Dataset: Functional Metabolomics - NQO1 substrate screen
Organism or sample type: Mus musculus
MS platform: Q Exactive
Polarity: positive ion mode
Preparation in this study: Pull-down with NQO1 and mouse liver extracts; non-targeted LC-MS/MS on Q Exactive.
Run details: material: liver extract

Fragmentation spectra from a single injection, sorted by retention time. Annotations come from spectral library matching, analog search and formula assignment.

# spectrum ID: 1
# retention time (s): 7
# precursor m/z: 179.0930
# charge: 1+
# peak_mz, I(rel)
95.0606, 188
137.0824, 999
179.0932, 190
The ion is C8H11N4O+.
Peak assignments: 95.0606 C5H7N2+ (C3H4N2O lost); 137.0824 C6H9N4+ (C2H2O lost); 179.0932 C8H11N4O+ (precursor)

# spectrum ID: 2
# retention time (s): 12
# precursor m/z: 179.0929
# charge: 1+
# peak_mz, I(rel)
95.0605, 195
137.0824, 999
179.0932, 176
The ion is C8H11N4O+.
Peak assignments: 95.0605 C5H7N2+ (C3H4N2O lost); 137.0824 C6H9N4+ (C2H2O lost); 179.0932 C8H11N4O+ (precursor)

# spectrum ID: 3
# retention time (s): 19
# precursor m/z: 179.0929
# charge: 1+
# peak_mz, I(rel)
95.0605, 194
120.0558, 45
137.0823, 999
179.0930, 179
The ion is C8H11N4O+.
Peak assignments: 95.0605 C5H7N2+ (C3H4N2O lost); 120.0558 C6H6N3+ (C2H5NO lost); 137.0823 C6H9N4+ (C2H2O lost); 179.0930 C8H11N4O+ (precursor)

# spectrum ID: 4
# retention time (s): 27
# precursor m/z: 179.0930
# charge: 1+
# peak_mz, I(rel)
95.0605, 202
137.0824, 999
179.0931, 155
The ion is C8H11N4O+.
Peak assignments: 95.0605 C5H7N2+ (C3H4N2O lost); 137.0824 C6H9N4+ (C2H2O lost); 179.0931 C8H11N4O+ (precursor)

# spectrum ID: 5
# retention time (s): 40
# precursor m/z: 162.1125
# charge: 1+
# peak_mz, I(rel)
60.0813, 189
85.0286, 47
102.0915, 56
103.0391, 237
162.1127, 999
The ion is C7H16NO3+.
Peak assignments: 60.0813 C3H10N+; 85.0286 C4H5O2+ (C3H11NO lost); 102.0915 C5H12NO+ (C2H4O2 lost); 103.0391 C4H7O3+ (C3H9N lost); 162.1127 C7H16NO3+ (precursor)

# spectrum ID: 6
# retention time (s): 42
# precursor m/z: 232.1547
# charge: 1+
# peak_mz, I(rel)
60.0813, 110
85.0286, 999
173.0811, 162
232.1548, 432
C11H22NO4, seen as [M]+: CAR 4:0.
Peak assignments: 60.0813 C3H10N+; 85.0286 C4H5O2+; 173.0811 C8H13O4+ (C3H9N lost); 232.1548 C11H22NO4+ (precursor)

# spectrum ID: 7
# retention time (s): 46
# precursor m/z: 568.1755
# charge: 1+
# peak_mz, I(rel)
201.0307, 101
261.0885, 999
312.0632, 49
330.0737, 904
Unassigned.

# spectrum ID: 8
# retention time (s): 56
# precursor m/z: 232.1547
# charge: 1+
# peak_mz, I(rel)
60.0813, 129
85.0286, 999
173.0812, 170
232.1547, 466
C11H22NO4, seen as [M]+: CAR 4:0. Belongs to acylcarnitine.
Peak assignments: 60.0813 C3H10N+; 85.0286 C4H5O2+; 173.0812 C8H13O4+ (C3H9N lost); 232.1547 C11H22NO4+ (precursor)

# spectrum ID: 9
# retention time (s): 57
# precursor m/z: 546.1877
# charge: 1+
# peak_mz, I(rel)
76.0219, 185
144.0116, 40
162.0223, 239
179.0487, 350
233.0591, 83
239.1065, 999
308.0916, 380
No confident match or formula.

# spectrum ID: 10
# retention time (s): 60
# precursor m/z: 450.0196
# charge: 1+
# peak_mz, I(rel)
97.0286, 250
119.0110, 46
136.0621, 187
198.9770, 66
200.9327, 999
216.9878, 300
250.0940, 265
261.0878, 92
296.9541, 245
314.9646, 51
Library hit: Adenosine 5'-diphosphate; C10H15N5O10P2; [M+Na]+; Nc1ncnc2c1ncn2C1OC(COP(=O)(O)OP(=O)(O)O)C(O)C1O.
Peak assignments: 97.0286 C5H5O2+; 136.0621 C5H6N5+ protonated adenine; 198.9770 C5H5NaO5P+

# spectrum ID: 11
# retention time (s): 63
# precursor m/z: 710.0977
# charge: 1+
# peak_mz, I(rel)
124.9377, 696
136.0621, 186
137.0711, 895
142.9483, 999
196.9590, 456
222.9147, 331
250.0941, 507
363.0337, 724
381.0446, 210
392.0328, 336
No annotation.

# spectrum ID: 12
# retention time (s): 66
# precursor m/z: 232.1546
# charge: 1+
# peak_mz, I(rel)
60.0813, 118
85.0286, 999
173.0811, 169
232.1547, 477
C11H22NO4, seen as [M]+: CAR 4:0. Branching and the place of the chain on the backbone are not determined. Class: acylcarnitine.
Peak assignments: 60.0813 C3H10N+; 85.0286 C4H5O2+; 173.0811 C8H13O4+ (C3H9N lost); 232.1547 C11H22NO4+ (precursor)

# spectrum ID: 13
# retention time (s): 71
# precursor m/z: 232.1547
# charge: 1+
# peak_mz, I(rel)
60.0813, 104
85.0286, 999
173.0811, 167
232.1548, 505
C11H22NO4, seen as [M]+: CAR 4:0. Class: acylcarnitine.
Peak assignments: 60.0813 C3H10N+; 85.0286 C4H5O2+; 173.0811 C8H13O4+ (C3H9N lost); 232.1548 C11H22NO4+ (precursor)

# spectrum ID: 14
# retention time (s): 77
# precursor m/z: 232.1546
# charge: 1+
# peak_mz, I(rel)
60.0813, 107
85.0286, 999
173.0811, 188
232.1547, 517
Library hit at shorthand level: CAR 4:0 | C11H22NO4 | [M]+.
Peak assignments: 60.0813 C3H10N+; 85.0286 C4H5O2+; 173.0811 C8H13O4+ (C3H9N lost); 232.1547 C11H22NO4+ (precursor)

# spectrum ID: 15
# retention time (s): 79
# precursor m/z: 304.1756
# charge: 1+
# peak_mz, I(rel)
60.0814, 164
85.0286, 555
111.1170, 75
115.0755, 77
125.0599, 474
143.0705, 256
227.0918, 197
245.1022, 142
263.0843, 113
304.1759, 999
acylcarnitine; CAR 7:1;O2; C14H25NO6; [M+H]+.
Peak assignments: 60.0814 C3H10N+; 85.0286 C4H5O2+; 111.1170 C8H15+; 115.0755 C6H11O2+; 125.0599 C7H9O2+; 143.0705 C7H11O3+; 227.0918 C11H15O5+ (C3H11NO lost); 245.1022 C11H17O6+ (C3H9N lost); 304.1759 C14H26NO6+ (precursor)

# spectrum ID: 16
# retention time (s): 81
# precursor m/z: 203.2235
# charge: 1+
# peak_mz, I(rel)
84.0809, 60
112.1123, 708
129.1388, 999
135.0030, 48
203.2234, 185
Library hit: Spermine; C10H26N4; [M+H]+; NCCCNCCCCNCCCN.
Peak assignments: 84.0809 C5H10N+; 129.1388 C7H17N2+ from *CCCCNCCCN; 203.2234 C10H27N4+ (precursor)

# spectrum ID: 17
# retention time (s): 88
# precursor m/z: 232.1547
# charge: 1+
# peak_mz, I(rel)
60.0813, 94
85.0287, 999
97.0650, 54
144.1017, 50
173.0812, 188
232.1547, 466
[M]+ of CAR 4:0, C11H22NO4; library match, given at the level the spectrum supports.
Peak assignments: 60.0813 C3H10N+; 85.0287 C4H5O2+; 144.1017 C7H14NO2+ (C4H8O2 lost); 173.0812 C8H13O4+ (C3H9N lost); 232.1547 C11H22NO4+ (precursor)

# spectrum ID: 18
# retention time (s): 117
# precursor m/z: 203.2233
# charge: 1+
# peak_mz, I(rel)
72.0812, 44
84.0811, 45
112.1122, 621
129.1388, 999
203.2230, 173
Spermine, C10H26N4, [M+H]+, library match (level 2). SMILES NCCCNCCCCNCCCN. Compound class: Organonitrogen compounds.
Peak assignments: 72.0812 C4H10N+; 84.0811 C5H10N+; 129.1388 C7H17N2+ from *CCCCNCCCN; 203.2230 C10H27N4+ (precursor)

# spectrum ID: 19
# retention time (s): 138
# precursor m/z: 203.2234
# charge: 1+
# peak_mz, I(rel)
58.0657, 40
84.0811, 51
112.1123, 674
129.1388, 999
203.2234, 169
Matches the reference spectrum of Spermine. Formula C10H26N4, ion [M+H]+, structure NCCCNCCCCNCCCN. Belongs to Organic nitrogen compounds > Organonitrogen compounds.
Peak assignments: 58.0657 C3H8N+; 84.0811 C5H10N+; 129.1388 C7H17N2+ from *CCCCNCCCN; 203.2234 C10H27N4+ (precursor)

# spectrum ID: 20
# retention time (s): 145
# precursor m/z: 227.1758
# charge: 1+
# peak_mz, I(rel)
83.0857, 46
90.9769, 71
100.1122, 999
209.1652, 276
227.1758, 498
The ion is C12H23N2O2+.
Peak assignments: 83.0857 C6H11+; 100.1122 C6H14N+; 209.1652 C12H21N2O+ (H2O lost); 227.1758 C12H23N2O2+ (precursor)

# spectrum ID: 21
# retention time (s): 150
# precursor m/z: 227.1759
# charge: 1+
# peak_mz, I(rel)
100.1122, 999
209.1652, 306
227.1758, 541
The ion is C12H23N2O2+.
Peak assignments: 100.1122 C6H14N+; 209.1652 C12H21N2O+ (H2O lost); 227.1758 C12H23N2O2+ (precursor)

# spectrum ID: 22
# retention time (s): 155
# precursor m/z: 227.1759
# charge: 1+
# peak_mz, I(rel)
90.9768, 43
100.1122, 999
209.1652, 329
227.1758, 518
The ion is C12H23N2O2+.
Peak assignments: 100.1122 C6H14N+; 209.1652 C12H21N2O+ (H2O lost); 227.1758 C12H23N2O2+ (precursor)

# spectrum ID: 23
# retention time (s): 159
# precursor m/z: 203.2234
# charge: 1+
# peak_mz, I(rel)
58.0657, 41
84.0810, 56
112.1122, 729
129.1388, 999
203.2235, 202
Putatively Spermine (C10H26N4, [M+H]+): C(CCNCCCN)CNCCCN. Compound class: Organic nitrogen compounds > Organonitrogen compounds.
Peak assignments: 58.0657 C3H8N+; 84.0810 C5H10N+; 129.1388 C7H17N2+ from *CCCCNCCCN; 203.2235 C10H27N4+ (precursor)

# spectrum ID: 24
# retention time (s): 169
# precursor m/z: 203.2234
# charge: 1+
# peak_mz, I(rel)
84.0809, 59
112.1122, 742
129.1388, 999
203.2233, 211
Neutral formula C10H26N4 ([M+H]+); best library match Spermine, SMILES N(CCCN)CCCCNCCCN. Belongs to Organic nitrogen compounds > Organonitrogen compounds.
Peak assignments: 84.0809 C5H10N+; 129.1388 C7H17N2+ from *CCCCNCCCN; 203.2233 C10H27N4+ (precursor)

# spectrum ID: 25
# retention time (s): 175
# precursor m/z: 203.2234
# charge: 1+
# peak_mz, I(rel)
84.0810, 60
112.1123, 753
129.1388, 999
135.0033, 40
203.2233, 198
Spermine, C10H26N4, [M+H]+, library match (level 2). SMILES NCCCNCCCCNCCCN. (Organic nitrogen compounds > Organonitrogen compounds).
Peak assignments: 84.0810 C5H10N+; 129.1388 C7H17N2+ from *CCCCNCCCN; 203.2233 C10H27N4+ (precursor)

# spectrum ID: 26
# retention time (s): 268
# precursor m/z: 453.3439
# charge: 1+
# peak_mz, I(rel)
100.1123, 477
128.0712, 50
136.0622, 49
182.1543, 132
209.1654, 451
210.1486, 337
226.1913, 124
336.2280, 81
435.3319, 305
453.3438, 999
The ion is C24H45N4O4+.
Peak assignments: 100.1123 C6H14N+; 128.0712 C6H10NO2+; 182.1543 C11H20NO+; 209.1654 C12H21N2O+; 210.1486 C12H20NO2+; 226.1913 C12H24N3O+; 336.2280 C18H30N3O3+; 435.3319 C24H43N4O3+ (H2O lost); 453.3438 C24H45N4O4+ (precursor)

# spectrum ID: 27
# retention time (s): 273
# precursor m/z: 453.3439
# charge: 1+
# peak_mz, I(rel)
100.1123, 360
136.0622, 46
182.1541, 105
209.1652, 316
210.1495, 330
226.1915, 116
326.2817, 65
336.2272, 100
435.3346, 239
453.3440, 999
The ion is C24H45N4O4+. Class: Lactams.
Peak assignments: 100.1123 C6H14N+; 182.1541 C11H20NO+; 209.1652 C12H21N2O+; 210.1495 C12H20NO2+; 226.1915 C12H24N3O+; 326.2817 C18H36N3O2+; 336.2272 C18H30N3O3+; 435.3346 C24H43N4O3+ (H2O lost); 453.3440 C24H45N4O4+ (precursor)

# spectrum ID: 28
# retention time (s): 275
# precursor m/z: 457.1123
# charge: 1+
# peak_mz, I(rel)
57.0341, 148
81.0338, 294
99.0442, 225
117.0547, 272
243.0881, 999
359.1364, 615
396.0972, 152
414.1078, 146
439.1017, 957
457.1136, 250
Neutral formula C17H21N4O9P ([M+H]+); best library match flavin mononucleotide, SMILES Cc1cc2nc3c(=O)[nH]c(=O)nc-3n(CC(O)C(O)C(O)COP(=O)(O)O)c2cc1C.
Peak assignments: 57.0341 C3H5O+; 81.0338 C5H5O+; 99.0442 C5H7O2+; 117.0547 C5H9O3+; 243.0881 C12H11N4O2+ from *n1c2nc(=O)[nH]c(=O)c-2nc2cc(C)c(C)cc21; 359.1364 C17H19N4O5+ (H3PO4 lost); 396.0972 C16H19N3O7P+ (CH3NO2 lost); 414.1078 C16H21N3O8P+ (HNCO lost); 439.1017 C17H20N4O8P+ (H2O lost); 457.1136 C17H22N4O9P+ (precursor)

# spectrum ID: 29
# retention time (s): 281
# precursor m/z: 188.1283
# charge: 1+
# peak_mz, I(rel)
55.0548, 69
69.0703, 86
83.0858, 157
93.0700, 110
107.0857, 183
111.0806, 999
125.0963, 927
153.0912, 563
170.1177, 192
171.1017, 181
The ion is C9H18NO3+. Class: Lactones.
Peak assignments: 55.0548 C4H7+; 69.0703 C5H9+; 83.0858 C6H11+; 93.0700 C7H9+ (C2H9NO3 lost); 107.0857 C8H11+ (CH7NO3 lost); 111.0806 C7H11O+ (C2H7NO2 lost); 125.0963 C8H13O+ (CH5NO2 lost); 153.0912 C9H13O2+ (H2O + NH3 lost); 170.1177 C9H16NO2+ (H2O lost); 171.1017 C9H15O3+ (NH3 lost)

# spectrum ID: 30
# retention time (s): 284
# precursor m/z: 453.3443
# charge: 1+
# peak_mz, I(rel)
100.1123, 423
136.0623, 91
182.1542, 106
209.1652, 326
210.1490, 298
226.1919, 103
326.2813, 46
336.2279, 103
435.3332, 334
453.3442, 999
The ion is C24H45N4O4+. Class: Lactams.
Peak assignments: 100.1123 C6H14N+; 182.1542 C11H20NO+; 209.1652 C12H21N2O+; 210.1490 C12H20NO2+; 226.1919 C12H24N3O+; 326.2813 C18H36N3O2+; 336.2279 C18H30N3O3+; 435.3332 C24H43N4O3+ (H2O lost); 453.3442 C24H45N4O4+ (precursor)

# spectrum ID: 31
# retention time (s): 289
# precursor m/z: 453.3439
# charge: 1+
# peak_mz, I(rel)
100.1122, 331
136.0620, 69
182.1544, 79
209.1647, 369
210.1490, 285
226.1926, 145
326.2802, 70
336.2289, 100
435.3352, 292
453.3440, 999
The ion is C24H45N4O4+. Class: Lactams.
Peak assignments: 100.1122 C6H14N+; 182.1544 C11H20NO+; 209.1647 C12H21N2O+; 210.1490 C12H20NO2+; 226.1926 C12H24N3O+; 326.2802 C18H36N3O2+; 336.2289 C18H30N3O3+; 435.3352 C24H43N4O3+ (H2O lost); 453.3440 C24H45N4O4+ (precursor)

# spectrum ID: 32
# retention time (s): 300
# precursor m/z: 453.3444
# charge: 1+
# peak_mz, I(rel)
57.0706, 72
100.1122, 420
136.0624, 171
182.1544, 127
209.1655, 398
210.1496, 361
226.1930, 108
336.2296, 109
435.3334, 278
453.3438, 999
The ion is C24H45N4O4+.
Peak assignments: 57.0706 C4H9+; 100.1122 C6H14N+; 136.0624 C7H8N2O+•; 182.1544 C11H20NO+; 209.1655 C12H21N2O+; 210.1496 C12H20NO2+; 336.2296 C18H30N3O3+; 435.3334 C24H43N4O3+ (H2O lost); 453.3438 C24H45N4O4+ (precursor)

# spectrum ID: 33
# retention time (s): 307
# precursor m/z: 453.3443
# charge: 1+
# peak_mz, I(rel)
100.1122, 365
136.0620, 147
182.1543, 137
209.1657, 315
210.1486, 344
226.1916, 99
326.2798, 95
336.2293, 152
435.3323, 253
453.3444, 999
The ion is C24H45N4O4+.
Peak assignments: 100.1122 C6H14N+; 182.1543 C11H20NO+; 209.1657 C12H21N2O+; 210.1486 C12H20NO2+; 226.1916 C12H24N3O+; 326.2798 C18H36N3O2+; 336.2293 C18H30N3O3+; 435.3323 C24H43N4O3+ (H2O lost); 453.3444 C24H45N4O4+ (precursor)

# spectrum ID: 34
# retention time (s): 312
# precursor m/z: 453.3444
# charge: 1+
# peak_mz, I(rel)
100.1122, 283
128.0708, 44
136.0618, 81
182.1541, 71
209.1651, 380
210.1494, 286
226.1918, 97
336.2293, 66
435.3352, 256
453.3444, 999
The ion is C24H45N4O4+. Class: Lactams.
Peak assignments: 100.1122 C6H14N+; 128.0708 C6H10NO2+; 182.1541 C11H20NO+; 209.1651 C12H21N2O+; 210.1494 C12H20NO2+; 226.1918 C12H24N3O+; 336.2293 C18H30N3O3+; 435.3352 C24H43N4O3+ (H2O lost); 453.3444 C24H45N4O4+ (precursor)

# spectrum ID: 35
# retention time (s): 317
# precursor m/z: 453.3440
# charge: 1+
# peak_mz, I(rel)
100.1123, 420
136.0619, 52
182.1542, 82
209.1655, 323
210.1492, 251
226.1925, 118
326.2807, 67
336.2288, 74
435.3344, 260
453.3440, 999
The ion is C24H45N4O4+. Class: Lactams.
Peak assignments: 100.1123 C6H14N+; 182.1542 C11H20NO+; 209.1655 C12H21N2O+; 210.1492 C12H20NO2+; 226.1925 C12H24N3O+; 326.2807 C18H36N3O2+; 336.2288 C18H30N3O3+; 435.3344 C24H43N4O3+ (H2O lost); 453.3440 C24H45N4O4+ (precursor)

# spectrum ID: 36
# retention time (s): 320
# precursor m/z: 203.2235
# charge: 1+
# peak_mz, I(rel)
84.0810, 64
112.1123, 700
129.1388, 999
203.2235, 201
C10H26N4, seen as [M+H]+. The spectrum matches Spermine, NCCCNCCCCNCCCN (MSI level 2).
Peak assignments: 84.0810 C5H10N+; 129.1388 C7H17N2+ from *CCCCNCCCN; 203.2235 C10H27N4+ (precursor)

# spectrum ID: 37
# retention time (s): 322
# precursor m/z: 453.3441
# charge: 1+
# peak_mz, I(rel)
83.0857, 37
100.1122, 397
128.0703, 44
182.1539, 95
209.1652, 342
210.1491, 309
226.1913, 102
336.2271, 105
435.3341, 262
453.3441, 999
The ion is C24H45N4O4+. Class: Lactams.
Peak assignments: 83.0857 C6H11+; 100.1122 C6H14N+; 128.0703 C6H10NO2+; 182.1539 C11H20NO+; 209.1652 C12H21N2O+; 210.1491 C12H20NO2+; 226.1913 C12H24N3O+; 336.2271 C18H30N3O3+; 435.3341 C24H43N4O3+ (H2O lost); 453.3441 C24H45N4O4+ (precursor)

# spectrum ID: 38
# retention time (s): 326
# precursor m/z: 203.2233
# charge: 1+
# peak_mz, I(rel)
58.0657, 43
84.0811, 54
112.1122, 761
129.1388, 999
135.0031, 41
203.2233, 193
Level 2: Spermine | C10H26N4 | [M+H]+ | NCCCNCCCCNCCCN. (Organonitrogen compounds).
Peak assignments: 58.0657 C3H8N+; 84.0811 C5H10N+; 129.1388 C7H17N2+ from *CCCCNCCCN; 203.2233 C10H27N4+ (precursor)
